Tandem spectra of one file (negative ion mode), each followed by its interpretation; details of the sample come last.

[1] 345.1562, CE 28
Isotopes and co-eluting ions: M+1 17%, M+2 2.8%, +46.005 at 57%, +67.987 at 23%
<57.0348, 39> [C3H5O-]
<59.0141, 46> [C2H3O2-]
<71.0131, 14> [C3H3O2-]
<73.0288, 21> [C3H5O2-]
<85.0294, 11> [C4H5O2-]
<87.0089, 71> [C3H3O3-]
<89.0245, 16> [C3H5O3-]
<95.0504, 13> [C6H7O-]
<97.0661, 24> [C6H9O-]
<99.0455, 29> [C5H7O2-]
<113.0613, 30> [C6H9O2-]
<143.0721, 16> [C7H11O3-]
<299.1499, 35> [C15H23O6- (loss of CH2O2)]
<345.1548, 100> [C16H25O8- precursor]
-> Ion formula C16H25O8-; adduct and structure open. Retention 1.5 min.

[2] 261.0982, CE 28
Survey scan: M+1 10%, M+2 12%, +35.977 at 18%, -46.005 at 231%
<57.0348, 15> [C3H5O-]
<59.0142, 11> [C2H3O2-]
<71.0132, 37> [C3H3O2-]
<73.0289, 11> [C3H5O2-]
<87.0089, 16> [C3H3O3-]
<87.0450, 7> [C4H7O2-]
<97.0661, 5> [C6H9O-]
<99.0089, 5> [C4H3O3-]
<99.0452, 7> [C5H7O2-]
<113.0613, 14> [C6H9O2-]
<129.0557, 6> [C6H9O3-]
<145.0510, 4> [C6H9O4-]
<153.0558, 4> [C8H9O3-]
<215.0928, 100> [C10H15O5- (loss of CH2O2)]
-> Ion formula C11H17O7-; adduct and structure open. Retention 1.5 min.

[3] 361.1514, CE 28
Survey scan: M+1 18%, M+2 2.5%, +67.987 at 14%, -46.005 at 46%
<57.0348, 38> [C3H5O-]
<59.0141, 20> [C2H3O2-]
<71.0130, 12> [C3H3O2-]
<73.0290, 19> [C3H5O2-]
<85.0294, 6> [C4H5O2-]
<87.0089, 35> [C3H3O3-]
<89.0245, 10> [C3H5O3-]
<95.0506, 10> [C6H7O-]
<97.0665, 15> [C6H9O-]
<99.0455, 100> [C5H7O2-]
<111.0455, 8> [C6H7O2-]
<113.0612, 21> [C6H9O2-]
<315.1452, 27> [C15H23O7- (loss of CH2O2)]
<315.1815, 9>
-> Tentative composition C16H25O9-. Retention 1.5 min.

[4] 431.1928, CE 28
<57.0348, 39> [C3H5O-]
<59.0141, 42> [C2H3O2-]
<73.0290, 21> [C3H5O2-]
<87.0089, 100> [C3H3O3-]
<89.0244, 15> [C3H5O3-]
<95.0506, 19> [C6H7O-]
<97.0664, 35> [C6H9O-]
<99.0453, 29> [C5H7O2-]
<112.9861, 35>
<113.0612, 31> [C6H9O2-]
<143.0714, 35> [C7H11O3-]
<159.0666, 15> [C7H11O4-]
<213.1133, 16> [C11H17O4-]
<385.1889, 53> [C19H29O8- (loss of CH2O2)]
-> Ion formula C20H31O10-; adduct and structure open. Retention 1.5 min.

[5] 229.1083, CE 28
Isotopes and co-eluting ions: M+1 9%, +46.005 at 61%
<57.0348, 18> [C3H5O-]
<59.0141, 38> [C2H3O2-]
<73.0289, 12> [C3H5O2-]
<85.0294, 9> [C4H5O2-]
<87.0089, 22> [C3H3O3-]
<99.0456, 19> [C5H7O2-]
<113.0247, 10> [C5H5O3-]
<167.1081, 32> [C10H15O2- (loss of CH2O3)]
<171.1028, 17> [C9H15O3- (loss of C2H2O2)]
<183.1386, 14>
<185.1191, 9> [C10H17O3- (loss of CO2)]
<211.0985, 11> [C11H15O4- (loss of H2O)]
<211.1347, 11>
<229.1077, 100> [C11H17O5- precursor]
-> Ion formula C11H17O5-; adduct and structure open. Retention 1.6 min.

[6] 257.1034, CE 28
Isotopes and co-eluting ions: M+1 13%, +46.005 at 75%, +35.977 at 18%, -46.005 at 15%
<57.0348, 70> [C3H5O-]
<59.0141, 42> [C2H3O2-]
<83.0136, 24> [C4H3O2-]
<87.0089, 100> [C3H3O3-]
<97.0663, 23> [C6H9O-]
<111.0455, 33> [C6H7O2-]
<115.0404, 26> [C5H7O3-]
<137.0612, 75> [C8H9O2-]
<139.0768, 46> [C8H11O2-]
<155.0717, 60> [C8H11O3-]
<177.0923, 23> [C11H13O2- (loss of CH4O4)]
<195.1029, 46> [C11H15O3- (loss of CH2O3)]
<239.0928, 73> [C12H15O5- (loss of H2O)]
<257.1033, 84> [C12H17O6- precursor]
-> Ion formula C12H17O6-; adduct and structure open. Retention 1.6 min.

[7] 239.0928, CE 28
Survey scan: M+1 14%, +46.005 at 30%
<57.0348, 65> [C3H5O-]
<83.0137, 22> [C4H3O2-]
<87.0089, 21> [C3H3O3-]
<97.0663, 14> [C6H9O-]
<111.0455, 46> [C6H7O2-]
<111.0817, 12> [C7H11O-]
<135.0820, 23> [C9H11O-]
<137.0611, 15> [C8H9O2-]
<139.0767, 33> [C8H11O2-]
<151.1131, 60> [C10H15O- (loss of C2O4)]
<177.0921, 18> [C11H13O2- (loss of CH2O3)]
<195.1030, 59> [C11H15O3- (loss of CO2)]
<195.1384, 16>
<239.0928, 100> [C12H15O5- precursor]
-> Ion formula C12H15O5-; adduct and structure open. Retention 1.6 min.

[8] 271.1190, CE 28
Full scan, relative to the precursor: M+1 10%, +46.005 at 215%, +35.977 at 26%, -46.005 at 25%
<57.0348, 23> [C3H5O-]
<59.0141, 45> [C2H3O2-]
<71.0131, 10> [C3H3O2-]
<73.0290, 11> [C3H5O2-]
<87.0089, 43> [C3H3O3-]
<97.0661, 20> [C6H9O-]
<99.0455, 16> [C5H7O2-]
<111.0455, 20> [C6H7O2-]
<113.0613, 11> [C6H9O2-]
<151.0767, 17> [C9H11O2-]
<183.1031, 12> [C10H15O3- (loss of C3H4O3)]
<227.1290, 12> [C12H19O4- (loss of CO2)]
<253.1088, 18> [C13H17O5- (loss of H2O)]
<271.1183, 100> [C13H19O6- precursor]
-> Ion formula C13H19O6-; adduct and structure open. Retention 1.6 min.

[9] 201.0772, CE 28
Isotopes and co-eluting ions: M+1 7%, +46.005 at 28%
<57.0348, 6> [C3H5O-]
<59.0141, 12> [C2H3O2-]
<73.0288, 5> [C3H5O2-]
<87.0089, 100> [C3H3O3-]
<99.0455, 7> [C5H7O2-]
<103.0038, 3>
<113.0613, 30> [C6H9O2- (loss of C3H4O3)]
<139.0771, 4>
<139.1132, 16>
<157.0877, 5> [C8H13O3- (loss of CO2)]
<157.1234, 3>
<183.1030, 7>
<201.0780, 37> [C9H13O5- precursor]
-> Tentative composition C9H13O5-. Retention 1.6 min.

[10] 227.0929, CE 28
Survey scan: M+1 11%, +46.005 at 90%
<57.0348, 42> [C3H5O-]
<59.0141, 28> [C2H3O2-]
<83.0500, 30> [C5H7O-]
<87.0089, 29> [C3H3O3-]
<97.0662, 37> [C6H9O-]
<111.0819, 28> [C7H11O-]
<125.0611, 30> [C7H9O2-]
<139.1132, 91> [C9H15O- (loss of C2O4)]
<155.1081, 100> [C9H15O2- (loss of C2O3)]
<165.0926, 29> [C10H13O2- (loss of CH2O3)]
<183.0051, 92>
<183.1028, 32> [C10H15O3- (loss of CO2)]
<209.1176, 29>
<227.0921, 99> [C11H15O5- precursor]
-> Ion formula C11H15O5-; adduct and structure open. Retention 1.6 min.

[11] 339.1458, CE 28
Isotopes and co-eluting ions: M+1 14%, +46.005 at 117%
<57.0348, 29> [C3H5O-]
<59.0141, 35> [C2H3O2-]
<83.0501, 20> [C5H7O-]
<87.0089, 35> [C3H3O3-]
<97.0662, 21> [C6H9O-]
<99.0454, 13> [C5H7O2-]
<113.0247, 9> [C5H5O3-]
<113.0611, 11> [C6H9O2-]
<125.0615, 12> [C7H9O2-]
<127.0402, 11> [C6H7O3-]
<139.0765, 9> [C8H11O2-]
<213.1131, 11> [C11H17O4-]
<279.1233, 9> [C15H19O5- (loss of C2H4O2)]
<339.1447, 100> [C17H23O7- precursor]
-> Ion formula C17H23O7-; adduct and structure open. Retention 1.6 min.

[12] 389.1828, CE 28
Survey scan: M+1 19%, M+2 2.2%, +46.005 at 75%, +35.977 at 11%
<57.0348, 65> [C3H5O-]
<59.0142, 52> [C2H3O2-]
<71.0132, 22> [C3H3O2-]
<73.0289, 27> [C3H5O2-]
<87.0089, 100> [C3H3O3-]
<95.0507, 21> [C6H7O-]
<97.0662, 40> [C6H9O-]
<99.0455, 47> [C5H7O2-]
<112.9861, 36>
<113.0612, 38> [C6H9O2-]
<139.0767, 20> [C8H11O2-]
<143.0717, 16> [C7H11O3-]
<343.1378, 19>
<343.1785, 35>
-> Ion formula C18H29O9-; adduct and structure open. Retention 1.6 min.

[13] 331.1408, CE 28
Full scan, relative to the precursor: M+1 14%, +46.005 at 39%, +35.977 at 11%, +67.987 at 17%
<57.0348, 59> [C3H5O-]
<59.0141, 90> [C2H3O2-]
<71.0132, 24> [C3H3O2-]
<73.0289, 37> [C3H5O2-]
<87.0089, 100> [C3H3O3-]
<89.0243, 22> [C3H5O3-]
<97.0663, 37> [C6H9O-]
<99.0455, 38> [C5H7O2-]
<112.9861, 21>
<113.0612, 44> [C6H9O2-]
<139.0770, 25> [C8H11O2-]
<267.1245, 33> [C14H19O5- (loss of CH2O2 + H2O)]
<285.1351, 44> [C14H21O6- (loss of CH2O2)]
<331.1395, 43> [C15H23O8- precursor]
-> Ion formula C15H23O8-; adduct and structure open. Retention 1.6 min.

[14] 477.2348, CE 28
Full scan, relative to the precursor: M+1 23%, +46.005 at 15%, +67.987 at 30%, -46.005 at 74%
<57.0348, 93> [C3H5O-]
<59.0141, 66> [C2H3O2-]
<61.9882, 57>
<71.0131, 28> [C3H3O2-]
<73.0289, 46> [C3H5O2-]
<87.0088, 81> [C3H3O3-]
<95.0507, 35> [C6H7O-]
<97.0662, 100> [C6H9O-]
<99.0454, 77> [C5H7O2-]
<112.9860, 47>
<113.0612, 87> [C6H9O2-]
<143.0715, 36> [C7H11O3-]
<431.2267, 55>
<477.2367, 26> [C22H37O11- precursor]
-> Ion formula C22H37O11-; adduct and structure open. Retention 1.6 min.

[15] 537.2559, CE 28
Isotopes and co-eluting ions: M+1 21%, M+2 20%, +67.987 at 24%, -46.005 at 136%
<57.0348, 100> [C3H5O-]
<59.0141, 51> [C2H3O2-]
<61.9883, 60>
<71.0130, 24>
<73.0290, 42> [C3H5O2-]
<87.0089, 90> [C3H3O3-]
<95.0506, 52> [C6H7O-]
<97.0661, 72> [C6H9O-]
<99.0455, 70> [C5H7O2-]
<112.9860, 40>
<113.0612, 63> [C6H9O2-]
<127.0401, 22> [C6H7O3-]
<213.1135, 33> [C11H17O4-]
<537.2562, 81> [C24H41O13- precursor]
-> Ion formula C24H41O13-; adduct and structure open. Retention 1.6 min.

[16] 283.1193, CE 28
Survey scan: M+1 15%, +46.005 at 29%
<57.0348, 60> [C3H5O-]
<59.0141, 43> [C2H3O2-]
<73.0290, 8> [C3H5O2-]
<81.0344, 28> [C5H5O-]
<83.0501, 79> [C5H7O-]
<87.0090, 12> [C3H3O3-]
<97.0661, 18> [C6H9O-]
<99.0455, 40> [C5H7O2-]
<121.0664, 11> [C8H9O-]
<123.0819, 13> [C8H11O-]
<125.0609, 9> [C7H9O2-]
<127.0403, 12> [C6H7O3-]
<239.1650, 19>
<283.1183, 100> [C14H19O6- precursor]
-> Ion C14H19O6-, likely [M-H]- of C14H20O6; structure open. Retention 1.6 min.

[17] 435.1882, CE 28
<57.0348, 100> [C3H5O-]
<59.0141, 32> [C2H3O2-]
<61.9882, 36>
<71.0130, 23> [C3H3O2-]
<73.0289, 43> [C3H5O2-]
<87.0088, 57> [C3H3O3-]
<95.0505, 32> [C6H7O-]
<97.0662, 61> [C6H9O-]
<99.0454, 54> [C5H7O2-]
<109.0662, 12> [C7H9O-]
<112.9860, 29>
<113.0612, 51> [C6H9O2-]
<213.2557, 14>
<389.1800, 64>
-> Ion formula C19H31O11-; adduct and structure open. Retention 1.6 min.

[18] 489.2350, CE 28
<57.0348, 55> [C3H5O-]
<59.0141, 41> [C2H3O2-]
<61.9882, 42>
<68.9949, 19>
<73.0288, 27> [C3H5O2-]
<87.0089, 100> [C3H3O3-]
<95.0506, 21> [C6H7O-]
<97.0662, 49> [C6H9O-]
<99.0455, 41> [C5H7O2-]
<112.9860, 57>
<113.0611, 47> [C6H9O2-]
<127.0403, 18> [C6H7O3-]
<143.0717, 35> [C7H11O3-]
<443.2335, 24>
-> Ion formula C23H37O11-; adduct and structure open. Retention 1.6 min.

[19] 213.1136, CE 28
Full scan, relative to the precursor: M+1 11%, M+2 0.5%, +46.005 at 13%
<57.0347, 3> [C3H5O-]
<85.0657, 2> [C5H9O-]
<123.0819, 6> [C8H11O- (loss of C3H6O3)]
<125.0975, 4> [C8H13O- (loss of C3H4O3)]
<139.1132, 38> [C9H15O- (loss of C2H2O3)]
<140.1166, 2>
<151.1131, 25> [C10H15O- (loss of CH2O3)]
<152.1161, 1>
<167.1082, 2>
<168.9897, 16>
<169.0874, 1>
<169.1238, 16> [C10H17O2- (loss of CO2)]
<213.1136, 100> [C11H17O4- precursor]
-> Ion formula C11H17O4-; adduct and structure open. Retention 1.6 min.

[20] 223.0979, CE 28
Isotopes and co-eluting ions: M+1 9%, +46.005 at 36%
<57.0348, 9> [C3H5O-]
<59.0141, 13> [C2H3O2-]
<71.0495, 44> [C4H7O-]
<95.0506, 6> [C6H7O-]
<107.0506, 40> [C7H7O-]
<115.0405, 34> [C5H7O3-]
<121.0663, 8> [C8H9O-]
<123.0819, 5> [C8H11O-]
<137.0975, 100> [C9H13O- (loss of C3H2O3)]
<161.0975, 25> [C11H13O- (loss of CH2O3)]
<179.1081, 32> [C11H15O2- (loss of CO2)]
<181.0872, 13> [C10H13O3- (loss of C2H2O)]
<205.0876, 7> [C12H13O3- (loss of H2O)]
<223.0983, 14> [C12H15O4- precursor]
-> Ion C12H15O4-, likely [M-H]- of C12H16O4; structure open. Retention 1.7 min.

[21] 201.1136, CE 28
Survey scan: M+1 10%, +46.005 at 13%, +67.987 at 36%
<57.0347, 1> [C3H5O-]
<59.0141, 2> [C2H3O2-]
<87.0089, 8> [C3H3O3-]
<99.0455, 1> [C5H7O2-]
<111.0817, 1> [C7H11O- (loss of C3H6O3)]
<113.0611, 2> [C6H9O2- (loss of C4H8O2)]
<137.0975, 2> [C9H13O- (loss of CH2O2 + H2O)]
<139.1132, 4> [C9H15O- (loss of CH2O3)]
<141.0923, 1> [C8H13O2- (loss of C2H4O2)]
<155.1081, 3> [C9H15O2- (loss of CH2O2)]
<157.0871, 1> [C8H13O3- (loss of C2H4O)]
<157.1235, 3> [C9H17O2- (loss of CO2)]
<183.1024, 1> [C10H15O3- (loss of H2O)]
<201.1135, 100> [C10H17O4- precursor]
-> Ion formula C10H17O4-; adduct and structure open. Retention 1.7 min.

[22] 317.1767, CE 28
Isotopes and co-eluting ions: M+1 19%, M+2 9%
<57.0348, 4> [C3H5O-]
<59.0141, 3> [C2H3O2-]
<87.0089, 3> [C3H3O3-]
<99.0454, 3> [C5H7O2-]
<112.9860, 3>
<152.0482, 9> [C8H8O3-•]
<180.0431, 21> [C9H8O4-•]
<205.0509, 11> [C11H9O4-]
<205.0851, 3>
<220.1107, 10> [C13H16O3-•]
<233.0821, 7> [C13H13O4- (loss of C6H12)]
<248.1056, 36> [C14H16O4-•]
<271.1193, 2>
<317.1761, 100> [C19H25O4- precursor]
-> Ion C19H25O4-, likely [M-H]- of C19H26O4; structure open. Retention 1.7 min.
Ranked candidates for C19H26O4 [M-H]-: Cohulupone, CC(C)=CCC1(CC=C(C)C)C(=O)C(=O)C(C(=O)C(C)C)C1=O 0.49 | other 0.51

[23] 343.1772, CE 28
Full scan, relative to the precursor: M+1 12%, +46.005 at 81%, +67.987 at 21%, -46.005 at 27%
<57.0348, 19> [C3H5O-]
<59.0141, 100> [C2H3O2-]
<73.0288, 8> [C3H5O2-]
<85.0295, 6> [C4H5O2-]
<87.0089, 12> [C3H3O3-]
<95.0506, 7> [C6H7O-]
<97.0663, 9> [C6H9O-]
<99.0453, 11> [C5H7O2-]
<112.9858, 9>
<113.0611, 12> [C6H9O2-]
<153.0918, 6> [C9H13O2-]
<171.1026, 9> [C9H15O3-]
<285.1707, 7> [C15H25O5- (loss of C2H2O2)]
<343.1771, 19> [C17H27O7- precursor]
-> Ion formula C17H27O7-; adduct and structure open. This ion alone may not settle the call. Retention 1.7 min.

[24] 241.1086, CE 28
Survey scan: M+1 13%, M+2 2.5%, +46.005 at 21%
<57.0348, 6> [C3H5O-]
<59.0141, 5> [C2H3O2-]
<71.0495, 10> [C4H7O-]
<81.0344, 14> [C5H5O-]
<87.0089, 100> [C3H3O3-]
<97.0665, 5> [C6H9O-]
<111.0819, 12> [C7H11O-]
<115.0404, 7> [C5H7O3-]
<137.0976, 6> [C9H13O-]
<153.0924, 25> [C9H13O2- (loss of C3H4O3)]
<179.1080, 8> [C11H15O2- (loss of CH2O3)]
<179.1447, 7>
<197.1550, 54>
<241.1089, 22> [C12H17O5- precursor]
-> Ion formula C12H17O5-; adduct and structure open. Retention 1.7 min.

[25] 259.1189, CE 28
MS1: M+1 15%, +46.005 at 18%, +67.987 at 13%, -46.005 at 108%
<57.0349, 20> [C3H5O-]
<59.0141, 48> [C2H3O2-]
<73.0290, 10> [C3H5O2-]
<87.0088, 65> [C3H3O3-]
<95.0504, 9> [C6H7O-]
<97.0660, 13> [C6H9O-]
<99.0454, 17> [C5H7O2-]
<102.9495, 8>
<111.0820, 10> [C7H11O-]
<113.0612, 11> [C6H9O2-]
<143.0719, 7> [C7H11O3-]
<146.9388, 16>
<215.8469, 8>
<259.1186, 100> [C12H19O6- precursor]
-> Ion formula C12H19O6-; adduct and structure open. Retention 1.7 min.

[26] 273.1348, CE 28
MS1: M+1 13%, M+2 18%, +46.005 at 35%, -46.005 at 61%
<57.0348, 31> [C3H5O-]
<59.0142, 66> [C2H3O2-]
<71.0133, 7> [C3H3O2-]
<73.0289, 12> [C3H5O2-]
<87.0088, 33> [C3H3O3-]
<89.0245, 23> [C3H5O3-]
<97.0664, 10> [C6H9O-]
<99.0456, 19> [C5H7O2-]
<113.0612, 14> [C6H9O2-]
<127.0404, 8> [C6H7O3-]
<169.0869, 13> [C9H13O3-]
<213.0773, 70> [C10H13O5- (loss of C3H8O)]
<213.1507, 10>
<273.1344, 100> [C13H21O6- precursor]
-> Ion formula C13H21O6-; adduct and structure open. Retention 1.7 min.

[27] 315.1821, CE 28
<57.0348, 17> [C3H5O-]
<59.0141, 49> [C2H3O2-]
<71.0131, 11> [C3H3O2-]
<73.0289, 14> [C3H5O2-]
<85.0295, 10> [C4H5O2-]
<87.0089, 30> [C3H3O3-]
<87.0451, 7> [C4H7O2-]
<97.0659, 10> [C6H9O-]
<99.0454, 12> [C5H7O2-]
<113.0610, 18> [C6H9O2-]
<212.8306, 18>
<297.1712, 11> [C16H25O5- (loss of H2O)]
<300.9788, 7>
<315.1817, 100> [C16H27O6- precursor]
-> Ion formula C16H27O6-; adduct and structure open. Retention 1.7 min.

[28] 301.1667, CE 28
<57.0348, 29> [C3H5O-]
<59.0141, 54> [C2H3O2-]
<71.0132, 14> [C3H3O2-]
<73.0288, 33> [C3H5O2-]
<87.0089, 81> [C3H3O3-]
<87.0452, 14> [C4H7O2-]
<97.0661, 22> [C6H9O-]
<99.0456, 22> [C5H7O2-]
<113.0614, 52> [C6H9O2-]
<129.0560, 21> [C6H9O3-]
<139.0766, 15> [C8H11O2-]
<171.1028, 14> [C9H15O3-]
<255.2325, 22>
<301.1660, 100> [C15H25O6- precursor]
-> Ion formula C15H25O6-; adduct and structure open. Retention 1.8 min.

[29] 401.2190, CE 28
<57.0348, 94> [C3H5O-]
<59.0141, 100> [C2H3O2-]
<61.9882, 29>
<71.0132, 44> [C3H3O2-]
<73.0289, 38> [C3H5O2-]
<87.0087, 52> [C3H3O3-]
<89.0246, 45> [C3H5O3-]
<97.0662, 74> [C6H9O-]
<99.0455, 67> [C5H7O2-]
<112.9860, 55>
<113.0614, 54> [C6H9O2-]
<171.1033, 29> [C9H15O3-]
<213.0136, 33>
<355.2176, 54>
-> Ion formula C20H33O8-; adduct and structure open. Retention 1.8 min.

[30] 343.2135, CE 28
<57.0348, 38> [C3H5O-]
<59.0141, 36> [C2H3O2-]
<73.0289, 17> [C3H5O2-]
<87.0086, 17> [C3H3O3-]
<95.0503, 11> [C6H7O-]
<97.0659, 15> [C6H9O-]
<99.0454, 14> [C5H7O2-]
<111.0816, 14> [C7H11O-]
<112.9861, 15>
<113.0611, 26> [C6H9O2-]
<153.0925, 26> [C9H13O2-]
<171.1028, 57> [C9H15O3-]
<211.1338, 9> [C12H19O3-]
<343.2120, 100> [C18H31O6- precursor]
-> Ion formula C18H31O6-; adduct and structure open. Retention 1.8 min.

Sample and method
Source: Mus musculus
Instrument: Thermo Q Exactive HF hybrid Orbitrap
Medium: standard chow diet
Material: liver
Project: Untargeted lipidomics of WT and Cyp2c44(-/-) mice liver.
